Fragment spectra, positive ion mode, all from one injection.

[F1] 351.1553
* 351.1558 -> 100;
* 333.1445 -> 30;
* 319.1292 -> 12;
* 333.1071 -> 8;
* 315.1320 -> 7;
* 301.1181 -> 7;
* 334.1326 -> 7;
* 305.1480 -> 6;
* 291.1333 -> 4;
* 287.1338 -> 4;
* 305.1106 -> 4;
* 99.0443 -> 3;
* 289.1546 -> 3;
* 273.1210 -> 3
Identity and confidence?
Tentative composition C17H23N2O6+. Confidence 0.85. Retention time: 3.1 min.
Peak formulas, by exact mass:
99.0443 C5H7O2+
273.1210 C12H19NO6+•
289.1546 C16H21N2O3+ (loss of CH2O3)
291.1333 C15H19N2O4+ (loss of C2H4O2)
301.1181 C16H17N2O4+ (loss of CH6O2)
319.1292 C16H19N2O5+ (loss of CH4O)
333.1445 C17H21N2O5+ (loss of H2O)
351.1558 C17H23N2O6+ (precursor)

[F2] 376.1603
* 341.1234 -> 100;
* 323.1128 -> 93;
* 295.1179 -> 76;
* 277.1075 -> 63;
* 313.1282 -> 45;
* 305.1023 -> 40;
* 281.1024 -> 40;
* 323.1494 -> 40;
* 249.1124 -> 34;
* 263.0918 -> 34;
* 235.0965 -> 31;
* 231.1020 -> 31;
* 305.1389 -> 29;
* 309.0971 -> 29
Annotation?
Likely formula C16H22O9 ([M+NH4]+, ion C16H26NO9+). Confidence 0.99. Retention time: 3.8 min.
Peak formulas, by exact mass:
231.1020 C14H15O3+
235.0965 C13H15O4+
249.1124 C14H17O4+
263.0918 C14H15O5+
277.1075 C15H17O5+ (loss of CH9NO4)
281.1024 C14H17O6+ (loss of C2H9NO3)
295.1179 C15H19O6+ (loss of CH7NO3)
305.1023 C16H17O6+ (loss of H9NO3)
309.0971 C15H17O7+ (loss of CH9NO2)
313.1282 C15H21O7+ (loss of CH5NO2)
323.1128 C16H19O7+ (loss of 2 H2O + NH3)
341.1234 C16H21O8+ (loss of H2O + NH3)

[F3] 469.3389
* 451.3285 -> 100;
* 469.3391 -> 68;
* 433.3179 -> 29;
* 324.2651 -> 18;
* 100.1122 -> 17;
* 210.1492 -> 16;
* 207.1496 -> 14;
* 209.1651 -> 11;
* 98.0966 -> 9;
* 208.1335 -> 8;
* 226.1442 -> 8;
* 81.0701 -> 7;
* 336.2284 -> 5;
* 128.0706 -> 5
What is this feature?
Likely formula C24H44N4O5 ([M+H]+, ion C24H45N4O5+). Confidence 0.95. Retention time: 3.9 min.
Peak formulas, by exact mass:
81.0701 C6H9+
98.0966 C6H12N+
100.1122 C6H14N+
128.0706 C6H10NO2+
207.1496 C12H19N2O+
208.1335 C12H18NO2+
209.1651 C12H21N2O+
210.1492 C12H20NO2+
226.1442 C12H20NO3+
324.2651 C18H34N3O2+
336.2284 C18H30N3O3+
433.3179 C24H41N4O3+ (loss of 2 H2O)
451.3285 C24H43N4O4+ (loss of H2O)
469.3391 C24H45N4O5+ (precursor)

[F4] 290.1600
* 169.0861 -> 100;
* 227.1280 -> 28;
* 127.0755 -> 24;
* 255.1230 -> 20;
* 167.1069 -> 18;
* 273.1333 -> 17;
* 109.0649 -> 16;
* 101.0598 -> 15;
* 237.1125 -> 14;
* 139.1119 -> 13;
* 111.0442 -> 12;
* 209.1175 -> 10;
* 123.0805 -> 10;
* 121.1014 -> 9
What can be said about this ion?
Composition C13H24NO6+; not identified further. Confidence 0.99. Retention time: 4.3 min.
Peak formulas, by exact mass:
101.0598 C5H9O2+
109.0649 C7H9O+
111.0442 C6H7O2+
121.1014 C9H13+
123.0805 C8H11O+
127.0755 C7H11O2+
139.1119 C9H15O+
167.1069 C10H15O2+
169.0861 C9H13O3+
209.1175 C12H17O3+ (loss of CH7NO3)
227.1280 C12H19O4+ (loss of CH5NO2)
237.1125 C13H17O4+ (loss of 2 H2O + NH3)
255.1230 C13H19O5+ (loss of H2O + NH3)
273.1333 C13H21O6+ (loss of NH3)

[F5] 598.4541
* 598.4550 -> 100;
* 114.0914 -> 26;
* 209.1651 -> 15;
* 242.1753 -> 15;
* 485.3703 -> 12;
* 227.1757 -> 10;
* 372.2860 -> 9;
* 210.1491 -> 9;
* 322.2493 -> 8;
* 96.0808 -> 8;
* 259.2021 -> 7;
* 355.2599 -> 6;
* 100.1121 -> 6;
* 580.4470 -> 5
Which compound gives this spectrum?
Likely formula C31H59N5O6 ([M+H]+, ion C31H60N5O6+). Confidence 0.99. Retention time: 4.9 min.
Peak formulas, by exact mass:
96.0808 C6H10N+
100.1121 C6H14N+
114.0914 C6H12NO+
209.1651 C12H21N2O+
210.1491 C12H20NO2+
227.1757 C12H23N2O2+
242.1753 C13H24NO3+
259.2021 C13H27N2O3+
322.2493 C18H32N3O2+
355.2599 C19H35N2O4+
372.2860 C19H38N3O4+
485.3703 C25H49N4O5+
598.4550 C31H60N5O6+ (precursor)
Candidates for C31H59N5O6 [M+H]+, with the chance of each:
COC(=O)CCCCCNC(=O)CCCCCNC(=O)CCCCCNC(=O)CCCCCNC(=O)CCCCCN (in silico): 18%
none of these: 82%

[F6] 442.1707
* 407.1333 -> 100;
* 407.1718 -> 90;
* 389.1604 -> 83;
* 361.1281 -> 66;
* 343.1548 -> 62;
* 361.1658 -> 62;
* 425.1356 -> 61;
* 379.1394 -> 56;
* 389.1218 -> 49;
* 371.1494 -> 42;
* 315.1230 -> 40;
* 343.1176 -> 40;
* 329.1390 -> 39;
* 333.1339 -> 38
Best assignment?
Likely formula C20H24O10 ([M+NH4]+, ion C20H28NO10+). Confidence 0.96. Retention time: 5.0 min.
Peak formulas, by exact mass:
315.1230 C18H19O5+
329.1390 C19H21O5+
333.1339 C18H21O6+
343.1176 C19H19O6+ (loss of CH9NO4)
361.1281 C19H21O7+ (loss of CH7NO3)
379.1394 C19H23O8+ (loss of CH5NO2)
407.1333 C20H23O9+ (loss of H2O + NH3)

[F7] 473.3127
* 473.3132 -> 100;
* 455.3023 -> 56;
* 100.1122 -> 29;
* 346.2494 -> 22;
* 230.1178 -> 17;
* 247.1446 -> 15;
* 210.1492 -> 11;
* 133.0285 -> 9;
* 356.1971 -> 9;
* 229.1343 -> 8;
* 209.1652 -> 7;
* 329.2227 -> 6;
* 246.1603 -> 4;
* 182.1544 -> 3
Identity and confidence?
Likely formula C26H40N4O4 ([M+H]+, ion C26H41N4O4+). Confidence 0.98. Retention time: 5.8 min.
Peak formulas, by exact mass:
100.1122 C6H14N+
133.0285 C8H5O2+
182.1544 C11H20NO+
209.1652 C12H21N2O+
210.1492 C12H20NO2+
229.1343 C14H17N2O+
230.1178 C14H16NO2+
246.1603 C14H20N3O+
247.1446 C14H19N2O2+
329.2227 C20H29N2O2+
346.2494 C20H32N3O2+
356.1971 C20H26N3O3+
455.3023 C26H39N4O3+ (loss of H2O)
473.3132 C26H41N4O4+ (precursor)

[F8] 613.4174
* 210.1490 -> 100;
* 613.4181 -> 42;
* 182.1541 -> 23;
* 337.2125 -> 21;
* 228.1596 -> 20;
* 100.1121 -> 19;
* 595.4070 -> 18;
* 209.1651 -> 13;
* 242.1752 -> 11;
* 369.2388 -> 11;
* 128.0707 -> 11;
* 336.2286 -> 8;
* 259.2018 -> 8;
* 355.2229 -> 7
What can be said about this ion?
Likely formula C31H56N4O8 ([M+H]+, ion C31H57N4O8+). Confidence 0.91. Retention time: 6.0 min.
Peak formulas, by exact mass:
100.1121 C6H14N+
128.0707 C6H10NO2+
182.1541 C11H20NO+
209.1651 C12H21N2O+
210.1490 C12H20NO2+
228.1596 C12H22NO3+
242.1752 C13H24NO3+
259.2018 C13H27N2O3+
336.2286 C18H30N3O3+
337.2125 C18H29N2O4+
355.2229 C18H31N2O5+
369.2388 C19H33N2O5+
595.4070 C31H55N4O7+ (loss of H2O)
613.4181 C31H57N4O8+ (precursor)

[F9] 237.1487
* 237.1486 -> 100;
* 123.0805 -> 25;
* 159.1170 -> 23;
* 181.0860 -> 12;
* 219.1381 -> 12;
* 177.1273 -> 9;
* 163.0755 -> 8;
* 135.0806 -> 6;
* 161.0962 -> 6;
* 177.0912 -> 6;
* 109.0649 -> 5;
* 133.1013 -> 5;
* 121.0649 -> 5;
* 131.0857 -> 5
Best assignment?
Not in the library, but it fragments like Eremofortin B (C=C(C)C1CC2(C)C(=CC1=O)C1OC1C(O)C2C) offset by -12.0000 = -C. (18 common, 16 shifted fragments) Likely C14H20O3, observed as [M+H]+. The link is tentative. Retention time: 6.7 min.
Peak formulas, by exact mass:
109.0649 C7H9O+
121.0649 C8H9O+
123.0805 C8H11O+
131.0857 C10H11+
133.1013 C10H13+
135.0806 C9H11O+
159.1170 C12H15+ (loss of C2H6O3)
161.0962 C11H13O+ (loss of C3H8O2)
163.0755 C10H11O2+ (loss of C4H10O)
177.0912 C11H13O2+ (loss of C3H8O)
177.1273 C12H17O+ (loss of C2H4O2)
181.0860 C10H13O3+ (loss of C4H8)
219.1381 C14H19O2+ (loss of H2O)
237.1486 C14H21O3+ (precursor)

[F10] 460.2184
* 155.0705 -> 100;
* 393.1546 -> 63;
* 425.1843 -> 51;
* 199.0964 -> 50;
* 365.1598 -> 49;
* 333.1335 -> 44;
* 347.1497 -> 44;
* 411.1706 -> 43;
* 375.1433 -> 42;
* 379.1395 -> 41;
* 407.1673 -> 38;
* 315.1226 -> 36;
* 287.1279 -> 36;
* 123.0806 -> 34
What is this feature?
Likely formula C21H30O10 ([M+NH4]+, ion C21H34NO10+). Confidence 0.95. Retention time: 6.7 min.
Peak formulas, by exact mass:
123.0806 C8H11O+
155.0705 C8H11O3+
199.0964 C10H15O4+
315.1226 C18H19O5+
333.1335 C18H21O6+
347.1497 C19H23O6+
365.1598 C19H25O7+ (loss of C2H9NO3)
375.1433 C20H23O7+ (loss of CH11NO3)
379.1395 C19H23O8+ (loss of C2H11NO2)
393.1546 C20H25O8+ (loss of CH9NO2)

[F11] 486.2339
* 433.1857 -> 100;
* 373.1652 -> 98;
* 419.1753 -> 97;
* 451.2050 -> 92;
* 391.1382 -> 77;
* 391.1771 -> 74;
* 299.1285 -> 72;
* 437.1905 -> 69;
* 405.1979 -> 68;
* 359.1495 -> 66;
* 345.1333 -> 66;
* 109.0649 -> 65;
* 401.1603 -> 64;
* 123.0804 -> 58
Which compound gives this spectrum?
Likely formula C23H32O10 ([M+NH4]+, ion C23H36NO10+). Confidence 0.91. Retention time: 6.7 min.
Peak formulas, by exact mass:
109.0649 C7H9O+
123.0804 C8H11O+
359.1495 C20H23O6+
373.1652 C21H25O6+
391.1382 C20H23O8+ (loss of C3H13NO2)
401.1603 C22H25O7+ (loss of CH11NO3)
433.1857 C23H29O8+ (loss of 2 H2O + NH3)

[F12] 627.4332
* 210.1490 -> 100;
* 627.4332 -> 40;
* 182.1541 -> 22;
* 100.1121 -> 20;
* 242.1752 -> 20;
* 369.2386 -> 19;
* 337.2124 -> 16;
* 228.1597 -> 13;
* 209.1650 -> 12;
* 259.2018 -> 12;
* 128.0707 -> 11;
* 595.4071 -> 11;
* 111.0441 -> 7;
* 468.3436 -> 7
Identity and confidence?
Likely formula C32H58N4O8 ([M+H]+, ion C32H59N4O8+). Confidence 0.99. Retention time: 6.7 min.
Peak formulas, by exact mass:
100.1121 C6H14N+
111.0441 C6H7O2+
128.0707 C6H10NO2+
182.1541 C11H20NO+
209.1650 C12H21N2O+
210.1490 C12H20NO2+
228.1597 C12H22NO3+
242.1752 C13H24NO3+
259.2018 C13H27N2O3+
337.2124 C18H29N2O4+
369.2386 C19H33N2O5+
468.3436 C25H46N3O5+
595.4071 C31H55N4O7+ (loss of CH4O)
627.4332 C32H59N4O8+ (precursor)

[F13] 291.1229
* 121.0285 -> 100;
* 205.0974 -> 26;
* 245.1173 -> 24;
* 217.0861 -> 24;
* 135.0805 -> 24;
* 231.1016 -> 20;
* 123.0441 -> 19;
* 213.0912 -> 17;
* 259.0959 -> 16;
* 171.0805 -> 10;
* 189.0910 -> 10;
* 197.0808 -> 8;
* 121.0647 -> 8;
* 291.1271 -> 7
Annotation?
Composition C16H19O5+; not identified further. Confidence 0.99. Retention time: 7.0 min.
Peak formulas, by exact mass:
121.0285 C7H5O2+
121.0647 C8H9O+
123.0441 C7H7O2+
135.0805 C9H11O+
171.0805 C12H11O+
189.0910 C12H13O2+
197.0808 C10H13O4+ (loss of C6H6O)
213.0912 C14H13O2+ (loss of C2H6O3)
217.0861 C13H13O3+ (loss of C3H6O2)
231.1016 C14H15O3+ (loss of C2H4O2)
245.1173 C15H17O3+ (loss of CH2O2)
259.0959 C15H15O4+ (loss of CH4O)

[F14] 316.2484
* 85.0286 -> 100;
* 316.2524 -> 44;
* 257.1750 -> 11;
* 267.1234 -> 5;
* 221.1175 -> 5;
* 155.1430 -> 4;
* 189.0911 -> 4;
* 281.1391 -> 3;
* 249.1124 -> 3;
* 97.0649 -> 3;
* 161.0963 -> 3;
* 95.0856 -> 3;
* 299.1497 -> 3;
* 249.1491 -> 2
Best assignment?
acylcarnitine; CAR 10:0; C17H33NO4; [M+H]+. Retention time: 7.9 min.
Peak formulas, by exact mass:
85.0286 C4H5O2+
155.1430 C10H19O+
257.1750 C14H25O4+ (loss of C3H9N)

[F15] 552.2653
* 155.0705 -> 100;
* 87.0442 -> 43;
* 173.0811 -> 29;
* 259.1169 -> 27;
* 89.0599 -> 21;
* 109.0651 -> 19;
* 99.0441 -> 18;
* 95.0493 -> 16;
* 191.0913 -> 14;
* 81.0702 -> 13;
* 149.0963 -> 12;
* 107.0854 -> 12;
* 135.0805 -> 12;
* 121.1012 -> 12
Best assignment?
Likely formula C24H38O13 ([M+NH4]+, ion C24H42NO13+). Likely class: Carboxylic acids and derivatives. Confidence 0.97. Retention time: 8.2 min.
Peak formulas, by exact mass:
81.0702 C6H9+
87.0442 C4H7O2+
89.0599 C4H9O2+
95.0493 C6H7O+
99.0441 C5H7O2+
107.0854 C8H11+
109.0651 C7H9O+
121.1012 C9H13+
135.0805 C9H11O+
149.0963 C10H13O+
155.0705 C8H11O3+
173.0811 C8H13O4+
191.0913 C8H15O5+
Candidates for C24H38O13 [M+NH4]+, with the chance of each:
CC(O)CC(=O)OC(C)CC(=O)OC(C)CC(=O)OC(C)CC(=O)OC(C)CC(=O)OC(C)CC(=O)O: 50%
none of these: 50%

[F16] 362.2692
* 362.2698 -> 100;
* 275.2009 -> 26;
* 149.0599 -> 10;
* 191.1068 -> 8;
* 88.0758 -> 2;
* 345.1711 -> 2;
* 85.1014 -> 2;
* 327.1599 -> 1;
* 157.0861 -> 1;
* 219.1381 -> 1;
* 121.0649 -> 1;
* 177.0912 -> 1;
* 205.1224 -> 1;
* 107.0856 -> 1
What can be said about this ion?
Composition C22H36NO3+; not identified further. Confidence 0.99. Retention time: 9.0 min.
Peak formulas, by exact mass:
85.1014 C6H13+
88.0758 C4H10NO+
149.0599 C9H9O2+
157.0861 C8H13O3+
191.1068 C12H15O2+
219.1381 C14H19O2+
275.2009 C18H27O2+ (loss of C4H9NO)
362.2698 C22H36NO3+ (precursor)

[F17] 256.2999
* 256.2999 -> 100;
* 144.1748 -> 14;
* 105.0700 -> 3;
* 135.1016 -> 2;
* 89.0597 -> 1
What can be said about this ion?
Composition C17H38N+; not identified further. Confidence 0.99. Retention time: 9.2 min.
Peak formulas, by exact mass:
144.1748 C9H22N+
256.2999 C17H38N+ (precursor)

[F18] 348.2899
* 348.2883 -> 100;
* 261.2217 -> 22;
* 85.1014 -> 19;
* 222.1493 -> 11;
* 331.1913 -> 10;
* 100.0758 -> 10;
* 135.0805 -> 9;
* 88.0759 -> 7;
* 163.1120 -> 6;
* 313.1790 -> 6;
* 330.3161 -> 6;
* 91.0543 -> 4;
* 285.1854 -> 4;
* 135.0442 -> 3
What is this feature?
Composition C22H38NO2+; not identified further. Likely class: Benzene and substituted derivatives. Confidence 1.00. Retention time: 9.3 min.
Peak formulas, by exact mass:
85.1014 C6H13+
88.0759 C4H10NO+
91.0543 C7H7+
100.0758 C5H10NO+
135.0442 C8H7O2+
135.0805 C9H11O+
163.1120 C11H15O+
222.1493 C13H20NO2+
261.2217 C18H29O+ (loss of C4H9NO)
348.2883 C22H38NO2+ (precursor)

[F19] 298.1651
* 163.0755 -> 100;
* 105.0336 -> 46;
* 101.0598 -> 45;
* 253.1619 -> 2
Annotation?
Likely formula C15H20O5 ([M+NH4]+, ion C15H24NO5+). Confidence 0.98. Retention time: 9.6 min.
Peak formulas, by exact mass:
101.0598 C5H9O2+
105.0336 C7H5O+
163.0755 C10H11O2+

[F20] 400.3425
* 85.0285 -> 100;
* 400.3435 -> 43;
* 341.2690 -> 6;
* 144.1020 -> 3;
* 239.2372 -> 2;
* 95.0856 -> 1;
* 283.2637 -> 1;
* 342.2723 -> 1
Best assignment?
Composition C23H46NO4+; not identified further. Confidence 1.00. Retention time: 10.1 min.
Peak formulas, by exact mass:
85.0285 C4H5O2+
341.2690 C20H37O4+ (loss of C3H9N)
400.3435 C23H46NO4+ (precursor)

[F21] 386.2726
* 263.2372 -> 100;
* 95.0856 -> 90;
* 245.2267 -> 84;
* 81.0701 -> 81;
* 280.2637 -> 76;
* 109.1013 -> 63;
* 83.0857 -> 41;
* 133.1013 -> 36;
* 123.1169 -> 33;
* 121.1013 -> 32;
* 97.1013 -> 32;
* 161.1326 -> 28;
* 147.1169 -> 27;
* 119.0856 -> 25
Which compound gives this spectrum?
C21H40NO3S+ fits the precursor and fragments; [M+H]+ of C21H39NO3S. Structure not assigned. Retention time: 10.8 min.
Peak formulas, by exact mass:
81.0701 C6H9+
83.0857 C6H11+
95.0856 C7H11+
97.1013 C7H13+
109.1013 C8H13+
119.0856 C9H11+
121.1013 C9H13+
123.1169 C9H15+
133.1013 C10H13+
147.1169 C11H15+
161.1326 C12H17+
245.2267 C18H29+
263.2372 C18H31O+
280.2637 C18H34NO+

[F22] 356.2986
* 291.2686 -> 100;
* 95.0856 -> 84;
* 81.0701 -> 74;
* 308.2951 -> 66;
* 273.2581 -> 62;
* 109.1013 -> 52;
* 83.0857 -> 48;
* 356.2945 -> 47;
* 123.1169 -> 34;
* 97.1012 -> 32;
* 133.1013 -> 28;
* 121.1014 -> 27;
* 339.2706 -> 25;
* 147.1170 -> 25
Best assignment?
C21H42NOS+ fits the precursor and fragments; [M+H]+ of C21H41NOS. Structure not assigned. Retention time: 11.5 min.
Peak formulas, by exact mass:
81.0701 C6H9+
83.0857 C6H11+
95.0856 C7H11+
97.1012 C7H13+
109.1013 C8H13+
121.1014 C9H13+
123.1169 C9H15+
133.1013 C10H13+
147.1170 C11H15+
273.2581 C20H33+ (loss of CH9NOS)
291.2686 C20H35O+ (loss of CH7NS)
308.2951 C20H38NO+ (loss of CH4S)
356.2945 C21H42NOS+ (precursor)

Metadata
Source given for the study: environmental samples
Mass spectrometer: Q Exactive
Preparation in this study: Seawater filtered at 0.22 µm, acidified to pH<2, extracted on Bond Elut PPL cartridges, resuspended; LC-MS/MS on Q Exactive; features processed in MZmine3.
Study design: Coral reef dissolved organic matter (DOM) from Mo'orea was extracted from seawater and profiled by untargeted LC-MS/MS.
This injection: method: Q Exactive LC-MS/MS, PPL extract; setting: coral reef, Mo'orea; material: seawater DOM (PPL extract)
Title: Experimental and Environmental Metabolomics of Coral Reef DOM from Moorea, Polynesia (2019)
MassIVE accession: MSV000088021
